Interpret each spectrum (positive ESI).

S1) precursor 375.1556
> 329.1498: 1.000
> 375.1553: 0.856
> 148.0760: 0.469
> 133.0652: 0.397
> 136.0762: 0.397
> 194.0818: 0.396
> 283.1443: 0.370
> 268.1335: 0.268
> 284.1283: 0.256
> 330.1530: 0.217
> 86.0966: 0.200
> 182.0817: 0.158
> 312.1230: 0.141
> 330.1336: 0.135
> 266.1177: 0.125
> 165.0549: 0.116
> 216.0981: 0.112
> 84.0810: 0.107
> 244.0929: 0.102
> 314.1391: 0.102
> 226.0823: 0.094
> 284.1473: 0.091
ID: C19H23N2O6+; most likely C19H22N2O6 as [M+H]+. No structure assigned. It comes off at 43 s.
Ranked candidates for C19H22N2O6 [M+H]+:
- 3,3'-Mebis(tyr), NC(Cc1ccc(O)c(Cc2cc(CC(N)C(=O)O)ccc2O)c1)C(=O)O (14%)
- O=C(O)C(Cc1ccc(O)cc1)NCNC(Cc1ccc(O)cc1)C(=O)O (10%)
- NC(Cc1ccc(O)c(CNC(Cc2ccc(O)cc2)C(=O)O)c1)C(=O)O (5%)
- none of these (71%)
Fragment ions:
- 84.0810: C5H10N+
- 86.0966: C5H12N+
- 133.0652: C9H9O+
- 136.0762: C8H10NO+
- 148.0760: C9H10NO+
- 165.0549: C9H9O3+
- 182.0817: C9H12NO3+
- 194.0818: C10H12NO3+
- 266.1177: C17H16NO2+
- 268.1335: C17H18NO2+
- 283.1443: C17H19N2O2+ loss of C2H4O4
- 284.1283: C17H18NO3+ loss of C2H5NO3
- 312.1230: C18H18NO4+ loss of CH5NO2
- 314.1391: C18H20NO4+ loss of CH3NO2
- 329.1498: C18H21N2O4+ loss of CH2O2
- 330.1336: C18H20NO5+ loss of CH3NO
- 375.1553: C19H23N2O6+ (precursor)

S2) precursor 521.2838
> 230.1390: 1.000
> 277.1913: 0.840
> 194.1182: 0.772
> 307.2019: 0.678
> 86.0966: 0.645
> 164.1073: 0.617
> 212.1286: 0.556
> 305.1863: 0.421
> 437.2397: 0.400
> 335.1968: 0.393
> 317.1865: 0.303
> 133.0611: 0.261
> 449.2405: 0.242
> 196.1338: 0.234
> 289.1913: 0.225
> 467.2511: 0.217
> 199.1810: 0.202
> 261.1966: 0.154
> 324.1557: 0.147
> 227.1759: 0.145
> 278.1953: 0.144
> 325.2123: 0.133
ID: C22H41N4O10+; most likely C22H40N4O10 as [M+H]+. No structure assigned. Class: Carboxylic acids and derivatives. It comes off at 43 s.
Fragment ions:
- 86.0966: C5H12N+
- 133.0611: C4H9N2O3+
- 164.1073: C10H14NO+
- 194.1182: C11H16NO2+
- 196.1338: C11H18NO2+
- 199.1810: C11H23N2O+
- 212.1286: C11H18NO3+
- 227.1759: C12H23N2O2+
- 230.1390: C11H20NO4+
- 261.1966: C16H25N2O+
- 277.1913: C16H25N2O2+
- 307.2019: C17H27N2O3+
- 325.2123: C17H29N2O4+
- 467.2511: C22H35N4O7+ loss of 3 H2O

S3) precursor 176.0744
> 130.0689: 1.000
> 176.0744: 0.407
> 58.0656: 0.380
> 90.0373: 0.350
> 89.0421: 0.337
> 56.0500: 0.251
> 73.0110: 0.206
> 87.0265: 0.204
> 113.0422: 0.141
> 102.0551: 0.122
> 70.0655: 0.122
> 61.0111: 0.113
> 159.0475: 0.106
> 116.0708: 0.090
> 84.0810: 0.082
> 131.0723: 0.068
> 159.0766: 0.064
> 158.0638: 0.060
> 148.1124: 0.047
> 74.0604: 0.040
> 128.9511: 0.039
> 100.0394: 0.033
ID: C7H14NO2S+; most likely C7H13NO2S as [M+H]+. No structure assigned. It comes off at 44 s.
Ranked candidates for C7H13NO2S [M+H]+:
- 2,2-dimethyl-1,3-thiazinane-4-carboxylic acid, CC1(C)NC(C(=O)O)CCS1 (46%)
- 2-ethyl-1,3-thiazinane-4-carboxylic acid, CCC1NC(C(=O)O)CCS1 (11%)
- none of these (43%)
Fragment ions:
- 56.0500: C3H6N+
- 58.0656: C3H8N+
- 61.0111: C2H5S+
- 70.0655: C4H8N+
- 73.0110: C3H5S+
- 74.0604: C3H8NO+
- 84.0810: C5H10N+ loss of C2H4O2S
- 87.0265: C4H7S+ loss of C3H7NO2
- 89.0421: C4H9S+ loss of C3H5NO2
- 90.0373: C3H8NS+ loss of C4H6O2
- 102.0551: C4H8NO2+ loss of C3H6S
- 113.0422: C6H9S+ loss of CH5NO2
- 116.0708: C5H10NO2+ loss of C2H4S
- 130.0689: C6H12NS+ loss of CH2O2
- 158.0638: C7H12NOS+ loss of H2O
- 159.0475: C7H11O2S+ loss of NH3
- 176.0744: C7H14NO2S+ (precursor)

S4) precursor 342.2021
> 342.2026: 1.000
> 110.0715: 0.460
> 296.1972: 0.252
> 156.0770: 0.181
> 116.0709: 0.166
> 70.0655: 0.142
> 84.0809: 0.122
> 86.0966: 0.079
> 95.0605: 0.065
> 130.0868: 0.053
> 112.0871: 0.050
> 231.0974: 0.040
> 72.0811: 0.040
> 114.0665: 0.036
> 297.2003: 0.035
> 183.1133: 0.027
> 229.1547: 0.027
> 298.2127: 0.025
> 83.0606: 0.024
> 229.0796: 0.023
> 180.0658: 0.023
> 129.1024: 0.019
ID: Best ion formula, uncertain: C16H28N3O5+. This ion alone may not settle the call. It comes off at 45 s.
Fragment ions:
- 70.0655: C4H8N+
- 72.0811: C4H10N+
- 83.0606: C4H7N2+
- 84.0809: C5H10N+
- 86.0966: C5H12N+
- 95.0605: C5H7N2+
- 110.0715: C5H8N3+
- 112.0871: C5H10N3+
- 114.0665: C4H8N3O+
- 116.0709: C5H10NO2+
- 129.1024: C6H13N2O+
- 130.0868: C6H12NO2+
- 156.0770: C6H10N3O2+
- 180.0658: C9H10NO3+
- 183.1133: C9H15N2O2+
- 229.1547: C11H21N2O3+
- 231.0974: C9H15N2O5+
- 296.1972: C15H26N3O3+ loss of CH2O2
- 298.2127: C15H28N3O3+ loss of CO2
- 342.2026: C16H28N3O5+ (precursor)

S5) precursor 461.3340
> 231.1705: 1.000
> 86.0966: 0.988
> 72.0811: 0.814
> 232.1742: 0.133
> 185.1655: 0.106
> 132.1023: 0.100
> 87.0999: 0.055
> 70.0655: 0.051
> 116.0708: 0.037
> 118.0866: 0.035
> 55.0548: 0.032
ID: Composition C22H45N4O6+; not identified further. Class: Carboxylic acids and derivatives. It comes off at 49 s.
Fragment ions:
- 70.0655: C4H8N+
- 72.0811: C4H10N+
- 86.0966: C5H12N+
- 132.1023: C6H14NO2+
- 185.1655: C10H21N2O+
- 231.1705: C11H23N2O3+

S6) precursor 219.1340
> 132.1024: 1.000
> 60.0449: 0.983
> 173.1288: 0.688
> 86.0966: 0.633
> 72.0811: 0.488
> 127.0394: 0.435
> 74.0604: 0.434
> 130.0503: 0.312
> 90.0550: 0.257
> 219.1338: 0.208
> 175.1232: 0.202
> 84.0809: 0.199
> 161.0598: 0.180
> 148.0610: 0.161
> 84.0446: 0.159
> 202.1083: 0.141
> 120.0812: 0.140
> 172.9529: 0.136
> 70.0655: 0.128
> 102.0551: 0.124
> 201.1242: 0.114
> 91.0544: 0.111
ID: C9H19N2O4+; most likely C9H18N2O4 as [M+H]+. No structure assigned. Class: Carboxylic acids and derivatives. It comes off at 51 s.
Fragment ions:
- 60.0449: C2H6NO+
- 70.0655: C4H8N+
- 72.0811: C4H10N+
- 74.0604: C3H8NO+
- 84.0446: C4H6NO+
- 84.0809: C5H10N+
- 86.0966: C5H12N+
- 90.0550: C3H8NO2+
- 91.0544: C7H7+
- 102.0551: C4H8NO2+
- 120.0812: C8H10N+ loss of CH9NO4
- 127.0394: C6H7O3+ loss of C3H12N2O
- 130.0503: C5H8NO3+ loss of C4H11NO
- 132.1024: C6H14NO2+ loss of C3H5NO2
- 148.0610: C5H10NO4+ loss of C4H9N
- 173.1288: C8H17N2O2+ loss of CH2O2
- 201.1242: C9H17N2O3+ loss of H2O
- 202.1083: C9H16NO4+ loss of NH3
- 219.1338: C9H19N2O4+ (precursor)

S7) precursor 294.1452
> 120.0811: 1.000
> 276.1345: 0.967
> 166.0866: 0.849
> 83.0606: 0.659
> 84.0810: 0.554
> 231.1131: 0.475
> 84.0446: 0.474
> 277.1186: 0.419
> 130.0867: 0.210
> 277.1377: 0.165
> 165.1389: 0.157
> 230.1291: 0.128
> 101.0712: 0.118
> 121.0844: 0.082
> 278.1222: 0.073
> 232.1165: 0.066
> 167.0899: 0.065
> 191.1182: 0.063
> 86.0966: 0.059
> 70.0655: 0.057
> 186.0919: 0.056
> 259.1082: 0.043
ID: Composition C14H20N3O4+; not identified further. Class: Carboxylic acids and derivatives. It comes off at 53 s.
Fragment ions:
- 70.0655: C4H8N+
- 83.0606: C4H7N2+
- 84.0446: C4H6NO+
- 84.0810: C5H10N+
- 86.0966: C5H12N+
- 101.0712: C4H9N2O+
- 120.0811: C8H10N+
- 130.0867: C6H12NO2+
- 165.1389: C10H17N2+
- 166.0866: C9H12NO2+
- 186.0919: C12H12NO+
- 191.1182: C11H15N2O+
- 230.1291: C13H16N3O+ loss of CH2O2 + H2O
- 231.1131: C13H15N2O2+ loss of CH5NO2
- 259.1082: C14H15N2O3+ loss of H2O + NH3
- 276.1345: C14H18N3O3+ loss of H2O
- 277.1186: C14H17N2O4+ loss of NH3

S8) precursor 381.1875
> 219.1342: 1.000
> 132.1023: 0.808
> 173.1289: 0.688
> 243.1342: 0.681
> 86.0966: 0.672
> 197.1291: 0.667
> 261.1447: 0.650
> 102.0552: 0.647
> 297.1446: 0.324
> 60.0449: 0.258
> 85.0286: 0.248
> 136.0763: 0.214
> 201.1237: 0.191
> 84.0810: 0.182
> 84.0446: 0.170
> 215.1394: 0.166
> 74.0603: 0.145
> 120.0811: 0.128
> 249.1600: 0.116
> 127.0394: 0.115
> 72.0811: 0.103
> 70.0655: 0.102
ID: C15H29N2O9+; most likely C15H28N2O9 as [M+H]+. No structure assigned. Class: Carboxylic acids and derivatives. It comes off at 55 s.
Fragment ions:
- 60.0449: C2H6NO+
- 70.0655: C4H8N+
- 72.0811: C4H10N+
- 74.0603: C3H8NO+
- 84.0446: C4H6NO+
- 84.0810: C5H10N+
- 85.0286: C4H5O2+
- 86.0966: C5H12N+
- 102.0552: C4H8NO2+
- 120.0811: C8H10N+
- 127.0394: C6H7O3+
- 132.1023: C6H14NO2+
- 136.0763: C8H10NO+
- 173.1289: C8H17N2O2+
- 197.1291: C10H17N2O2+
- 201.1237: C9H17N2O3+
- 215.1394: C10H19N2O3+
- 219.1342: C9H19N2O4+
- 243.1342: C11H19N2O4+
- 249.1600: C14H21N2O2+
- 261.1447: C11H21N2O5+
- 297.1446: C14H21N2O5+ loss of CH8O4

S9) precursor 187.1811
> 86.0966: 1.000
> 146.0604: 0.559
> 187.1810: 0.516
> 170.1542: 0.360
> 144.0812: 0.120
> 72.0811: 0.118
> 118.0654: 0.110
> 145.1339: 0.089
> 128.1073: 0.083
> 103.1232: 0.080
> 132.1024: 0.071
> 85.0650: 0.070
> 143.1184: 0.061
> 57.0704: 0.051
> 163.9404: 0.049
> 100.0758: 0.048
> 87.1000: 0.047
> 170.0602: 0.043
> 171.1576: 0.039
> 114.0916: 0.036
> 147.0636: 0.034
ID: C10H23N2O+; most likely C10H22N2O as [M+H]+. No structure assigned. Class: Carboximidic acids and derivatives. It comes off at 56 s.
Ranked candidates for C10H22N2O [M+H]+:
- C5:0 Cadaverine, CCCCC(=O)NCCCCCN (in silico) (8%)
- N-(5-aminopentyl)-3-methylbutanamide, CC(C)CC(=O)NCCCCCN (in silico) (4%)
- none of these (88%)
Fragment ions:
- 57.0704: C4H9+
- 72.0811: C4H10N+
- 85.0650: C5H9O+
- 86.0966: C5H12N+
- 100.0758: C5H10NO+ loss of C5H13N
- 103.1232: C5H15N2+ loss of C5H8O
- 128.1073: C7H14NO+ loss of C3H9N
- 143.1184: C7H15N2O+ loss of C3H8
- 145.1339: C7H17N2O+ loss of C3H6
- 170.1542: C10H20NO+ loss of NH3
- 187.1810: C10H23N2O+ (precursor)

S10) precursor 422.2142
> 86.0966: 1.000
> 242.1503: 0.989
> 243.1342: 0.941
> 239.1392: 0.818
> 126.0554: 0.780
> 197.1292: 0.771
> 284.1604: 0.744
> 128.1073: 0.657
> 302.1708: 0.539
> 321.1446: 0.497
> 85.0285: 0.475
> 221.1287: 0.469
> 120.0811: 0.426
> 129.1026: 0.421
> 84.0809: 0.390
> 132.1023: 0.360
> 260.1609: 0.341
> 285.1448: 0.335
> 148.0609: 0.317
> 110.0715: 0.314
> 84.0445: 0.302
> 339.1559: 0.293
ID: Composition C17H32N3O9+; not identified further. This ion alone may not settle the call. It comes off at 58 s.
Fragment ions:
- 84.0445: C4H6NO+
- 84.0809: C5H10N+
- 85.0285: C4H5O2+
- 86.0966: C5H12N+
- 110.0715: C5H8N3+
- 120.0811: C8H10N+
- 126.0554: C6H8NO2+
- 128.1073: C7H14NO+
- 129.1026: C6H13N2O+
- 132.1023: C6H14NO2+
- 148.0609: C5H10NO4+
- 197.1292: C10H17N2O2+
- 221.1287: C12H17N2O2+
- 239.1392: C12H19N2O3+
- 242.1503: C11H20N3O3+
- 243.1342: C11H19N2O4+
- 260.1609: C11H22N3O4+
- 284.1604: C13H22N3O4+
- 285.1448: C13H21N2O5+
- 302.1708: C13H24N3O5+
- 321.1446: C16H21N2O5+
- 339.1559: C16H23N2O6+ loss of CH9NO3

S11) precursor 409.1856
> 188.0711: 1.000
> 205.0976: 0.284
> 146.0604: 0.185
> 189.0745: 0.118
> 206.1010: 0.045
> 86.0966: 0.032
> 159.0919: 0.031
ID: Composition C22H25N4O4+; not identified further. It comes off at 58 s.
Ranked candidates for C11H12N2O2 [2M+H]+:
- Tryptophan, NC(Cc1c[nH]c2ccccc12)C(=O)O (30%)
- none of these (70%)
Fragment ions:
- 146.0604: C9H8NO+
- 188.0711: C11H10NO2+
- 205.0976: C11H13N2O2+

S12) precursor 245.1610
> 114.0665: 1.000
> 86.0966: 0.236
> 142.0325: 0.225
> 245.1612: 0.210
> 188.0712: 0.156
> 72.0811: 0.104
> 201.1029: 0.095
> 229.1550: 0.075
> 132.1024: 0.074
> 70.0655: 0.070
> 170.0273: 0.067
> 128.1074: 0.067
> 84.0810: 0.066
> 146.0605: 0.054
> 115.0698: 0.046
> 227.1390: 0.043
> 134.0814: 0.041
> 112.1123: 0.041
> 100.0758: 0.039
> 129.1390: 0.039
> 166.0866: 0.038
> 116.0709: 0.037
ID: C10H21N4O3+; most likely C10H20N4O3 as [M+H]+. No structure assigned. Class: Carboxylic acids and derivatives. It comes off at 60 s.
Ranked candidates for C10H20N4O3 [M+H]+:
- CCC(C)C(NC(=O)CN(C)C(=N)N)C(=O)O (6%)
- CC(C)CC(NC(=O)CN(C)C(=N)N)C(=O)O (6%)
- none of these (88%)
Fragment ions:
- 70.0655: C4H8N+
- 72.0811: C4H10N+
- 84.0810: C5H10N+
- 86.0966: C5H12N+
- 112.1123: C7H14N+
- 114.0665: C4H8N3O+
- 128.1074: C7H14NO+
- 132.1024: C6H14NO2+
- 134.0814: C5H12NO3+
- 245.1612: C10H21N4O3+ (precursor)

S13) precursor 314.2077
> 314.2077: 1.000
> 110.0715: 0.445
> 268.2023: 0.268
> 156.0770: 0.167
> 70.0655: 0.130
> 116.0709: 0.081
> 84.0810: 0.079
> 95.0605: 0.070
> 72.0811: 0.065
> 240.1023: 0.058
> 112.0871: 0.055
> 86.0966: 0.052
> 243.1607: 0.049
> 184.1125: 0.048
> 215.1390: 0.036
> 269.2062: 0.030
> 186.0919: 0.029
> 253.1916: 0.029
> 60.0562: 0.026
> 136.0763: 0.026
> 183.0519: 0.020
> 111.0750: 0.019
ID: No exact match. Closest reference: a known compound, CCCCCCCCC(=O)NC(Cc1c[nH]cn1)C(=O)O ([M+H]+ 296.1969), shifted by +18.0106 (+H2O). That gives C15H28N3O4+. The scaffold is a hypothesis. It comes off at 61 s.
Fragment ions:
- 70.0655: C4H8N+
- 72.0811: C4H10N+
- 84.0810: C5H10N+
- 86.0966: C5H12N+
- 95.0605: C5H7N2+
- 110.0715: C5H8N3+
- 112.0871: C5H10N3+
- 116.0709: C5H10NO2+
- 136.0763: C8H10NO+
- 156.0770: C6H10N3O2+
- 253.1916: C14H25N2O2+ loss of CH3NO2
- 268.2023: C14H26N3O2+ loss of CH2O2
- 314.2077: C15H28N3O4+ (precursor)

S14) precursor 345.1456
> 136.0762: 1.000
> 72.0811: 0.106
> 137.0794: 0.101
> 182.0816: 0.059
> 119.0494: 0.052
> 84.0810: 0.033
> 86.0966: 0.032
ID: Tentative: Tyr-Tyr (C18H20N2O5, [M+H]+), NC(Cc1ccc(O)cc1)C(O)=NC(Cc1ccc(O)cc1)C(=O)O, or a close isomer. It comes off at 62 s.
Fragment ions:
- 119.0494: C8H7O+
- 136.0762: C8H10NO+
- 182.0816: C9H12NO3+

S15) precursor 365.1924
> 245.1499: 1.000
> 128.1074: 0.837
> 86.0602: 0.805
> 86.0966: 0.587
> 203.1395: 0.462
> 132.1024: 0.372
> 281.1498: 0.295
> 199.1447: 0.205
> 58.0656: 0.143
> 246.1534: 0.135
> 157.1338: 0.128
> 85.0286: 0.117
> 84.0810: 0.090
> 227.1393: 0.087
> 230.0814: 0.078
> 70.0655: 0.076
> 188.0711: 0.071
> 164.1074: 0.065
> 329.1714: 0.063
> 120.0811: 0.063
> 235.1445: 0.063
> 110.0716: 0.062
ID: C15H29N2O8+; most likely C15H28N2O8 as [M+H]+. No structure assigned. It comes off at 65 s.
Fragment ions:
- 58.0656: C3H8N+
- 70.0655: C4H8N+
- 84.0810: C5H10N+
- 85.0286: C4H5O2+
- 86.0602: C4H8NO+
- 86.0966: C5H12N+
- 120.0811: C8H10N+
- 128.1074: C7H14NO+
- 132.1024: C6H14NO2+
- 157.1338: C8H17N2O+
- 164.1074: C10H14NO+
- 188.0711: C11H10NO2+
- 199.1447: C10H19N2O2+
- 203.1395: C9H19N2O3+
- 227.1393: C11H19N2O3+
- 235.1445: C13H19N2O2+
- 245.1499: C11H21N2O4+
- 281.1498: C14H21N2O4+ loss of CH8O4
- 329.1714: C15H25N2O6+ loss of 2 H2O

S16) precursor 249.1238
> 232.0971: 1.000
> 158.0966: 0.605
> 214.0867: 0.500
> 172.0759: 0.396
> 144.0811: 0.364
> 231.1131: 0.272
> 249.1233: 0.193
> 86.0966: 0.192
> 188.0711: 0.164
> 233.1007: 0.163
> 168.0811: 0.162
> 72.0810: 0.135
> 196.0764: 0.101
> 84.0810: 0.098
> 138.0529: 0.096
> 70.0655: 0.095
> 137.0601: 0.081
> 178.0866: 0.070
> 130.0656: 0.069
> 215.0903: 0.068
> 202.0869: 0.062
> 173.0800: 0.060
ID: Composition C13H17N2O3+; not identified further. It comes off at 73 s.
Ranked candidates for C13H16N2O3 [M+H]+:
- 2-amino-3-[2-(2-hydroxyethyl)-1H-indol-3-yl]propanoic acid, NC(Cc1c(CCO)[nH]c2ccccc12)C(=O)O (20%)
- none of these (80%)
Fragment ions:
- 70.0655: C4H8N+
- 72.0810: C4H10N+
- 84.0810: C5H10N+
- 86.0966: C5H12N+
- 130.0656: C9H8N+
- 137.0601: C8H9O2+
- 144.0811: C10H10N+
- 158.0966: C11H12N+ loss of C2H5NO3
- 168.0811: C12H10N+ loss of CH7NO3
- 172.0759: C11H10NO+ loss of C2H7NO2
- 178.0866: C10H12NO2+ loss of C3H5NO
- 188.0711: C11H10NO2+ loss of C2H7NO
- 196.0764: C13H10NO+ loss of 2 H2O + NH3
- 202.0869: C12H12NO2+ loss of CH5NO
- 214.0867: C13H12NO2+ loss of H2O + NH3
- 231.1131: C13H15N2O2+ loss of H2O
- 232.0971: C13H14NO3+ loss of NH3
- 249.1233: C13H17N2O3+ (precursor)

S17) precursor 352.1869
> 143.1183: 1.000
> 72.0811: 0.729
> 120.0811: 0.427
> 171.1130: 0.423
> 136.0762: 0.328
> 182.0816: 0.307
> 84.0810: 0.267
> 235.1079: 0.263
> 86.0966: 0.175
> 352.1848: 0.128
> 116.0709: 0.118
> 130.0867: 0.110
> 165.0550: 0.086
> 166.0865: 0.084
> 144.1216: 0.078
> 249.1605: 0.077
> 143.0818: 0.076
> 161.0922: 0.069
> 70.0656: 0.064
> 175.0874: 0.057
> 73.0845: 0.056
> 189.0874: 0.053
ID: C17H26N3O5+; most likely C17H25N3O5 as [M+H]+. No structure assigned. It comes off at 74 s.
Ranked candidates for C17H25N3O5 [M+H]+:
- Ala-Val-Tyr, CC(N)C(=O)NC(C(=O)NC(Cc1ccc(O)cc1)C(=O)O)C(C)C (51%)
- Val-Ala-Tyr, CC(NC(=O)C(N)C(C)C)C(=O)NC(Cc1ccc(O)cc1)C(=O)O (10%)
- Gly-Leu-Tyr, CC(C)CC(NC(=O)CN)C(=O)NC(Cc1ccc(O)cc1)C(=O)O (8%)
- none of these (31%)
Fragment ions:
- 70.0656: C4H8N+
- 72.0811: C4H10N+
- 84.0810: C5H10N+
- 86.0966: C5H12N+
- 116.0709: C5H10NO2+
- 120.0811: C8H10N+
- 130.0867: C6H12NO2+
- 136.0762: C8H10NO+
- 143.0818: C6H11N2O2+
- 143.1183: C7H15N2O+
- 161.0922: C6H13N2O3+
- 165.0550: C9H9O3+
- 166.0865: C9H12NO2+
- 171.1130: C8H15N2O2+
- 175.0874: C10H11N2O+
- 182.0816: C9H12NO3+
- 189.0874: C7H13N2O4+
- 235.1079: C12H15N2O3+
- 249.1605: C14H21N2O2+
- 352.1848: C17H26N3O5+ (precursor)

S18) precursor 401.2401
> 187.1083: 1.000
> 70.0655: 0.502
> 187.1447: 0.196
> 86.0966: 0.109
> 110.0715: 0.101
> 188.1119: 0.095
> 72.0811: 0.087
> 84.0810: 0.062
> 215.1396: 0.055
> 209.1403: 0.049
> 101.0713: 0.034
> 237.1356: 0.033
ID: C18H33N4O6+; most likely C18H32N4O6 as [M+H]+. No structure assigned. It comes off at 77 s.
Ranked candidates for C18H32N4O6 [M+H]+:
- CCC(C)C(NC(=O)C(N)C(C)O)C(=O)N1CCCC1C(=O)NC(C)C(=O)O (in silico) (8%)
- CC(C)CC(NC(=O)C(N)C(C)O)C(=O)N1CCCC1C(=O)NC(C)C(=O)O (in silico) (6%)
- none of these (86%)
Fragment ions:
- 70.0655: C4H8N+
- 72.0811: C4H10N+
- 84.0810: C5H10N+
- 86.0966: C5H12N+
- 110.0715: C5H8N3+
- 187.1083: C8H15N2O3+
- 187.1447: C9H19N2O2+
- 209.1403: C10H17N4O+
- 215.1396: C10H19N2O3+

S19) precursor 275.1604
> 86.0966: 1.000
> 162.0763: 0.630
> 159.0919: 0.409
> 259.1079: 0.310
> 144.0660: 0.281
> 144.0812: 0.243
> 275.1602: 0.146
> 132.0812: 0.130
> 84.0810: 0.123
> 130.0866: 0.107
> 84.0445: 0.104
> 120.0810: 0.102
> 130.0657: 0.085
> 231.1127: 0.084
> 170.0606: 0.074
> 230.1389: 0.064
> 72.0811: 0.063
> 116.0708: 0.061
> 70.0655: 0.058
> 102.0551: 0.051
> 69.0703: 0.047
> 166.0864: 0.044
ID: C12H23N2O5+; most likely C12H22N2O5 as [M+H]+. No structure assigned. It comes off at 77 s.
Fragment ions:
- 69.0703: C5H9+
- 70.0655: C4H8N+
- 72.0811: C4H10N+
- 84.0445: C4H6NO+
- 84.0810: C5H10N+
- 86.0966: C5H12N+
- 102.0551: C4H8NO2+
- 116.0708: C5H10NO2+
- 120.0810: C8H10N+
- 130.0657: C9H8N+
- 130.0866: C6H12NO2+
- 132.0812: C9H10N+
- 144.0660: C6H10NO3+
- 144.0812: C10H10N+
- 159.0919: C10H11N2+
- 162.0763: C6H12NO4+
- 166.0864: C9H12NO2+
- 230.1389: C11H20NO4+ loss of CH3NO
- 275.1602: C12H23N2O5+ (precursor)

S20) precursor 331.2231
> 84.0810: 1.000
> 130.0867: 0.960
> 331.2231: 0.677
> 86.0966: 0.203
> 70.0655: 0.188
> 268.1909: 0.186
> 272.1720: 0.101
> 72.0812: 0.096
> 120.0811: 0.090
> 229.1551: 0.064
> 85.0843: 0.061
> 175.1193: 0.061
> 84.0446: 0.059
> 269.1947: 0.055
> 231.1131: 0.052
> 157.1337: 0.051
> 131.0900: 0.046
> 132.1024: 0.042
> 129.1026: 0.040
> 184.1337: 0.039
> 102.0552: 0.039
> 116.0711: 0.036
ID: C16H31N2O5+; most likely C16H30N2O5 as [M+H]+. No structure assigned. It comes off at 83 s.
Fragment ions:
- 70.0655: C4H8N+
- 72.0812: C4H10N+
- 84.0446: C4H6NO+
- 84.0810: C5H10N+
- 86.0966: C5H12N+
- 120.0811: C8H10N+
- 130.0867: C6H12NO2+
- 132.1024: C6H14NO2+
- 157.1337: C8H17N2O+
- 229.1551: C11H21N2O3+
- 268.1909: C15H26NO3+ loss of CH5NO2
- 331.2231: C16H31N2O5+ (precursor)

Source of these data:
Organism or sample type: Homo sapiens
MS platform: Q Exactive
Preparation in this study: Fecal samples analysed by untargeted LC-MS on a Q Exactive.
Clinical group: inflammatory bowel disease
Material: feces
Study: IBD Stool Samples Metabolomics
Tags: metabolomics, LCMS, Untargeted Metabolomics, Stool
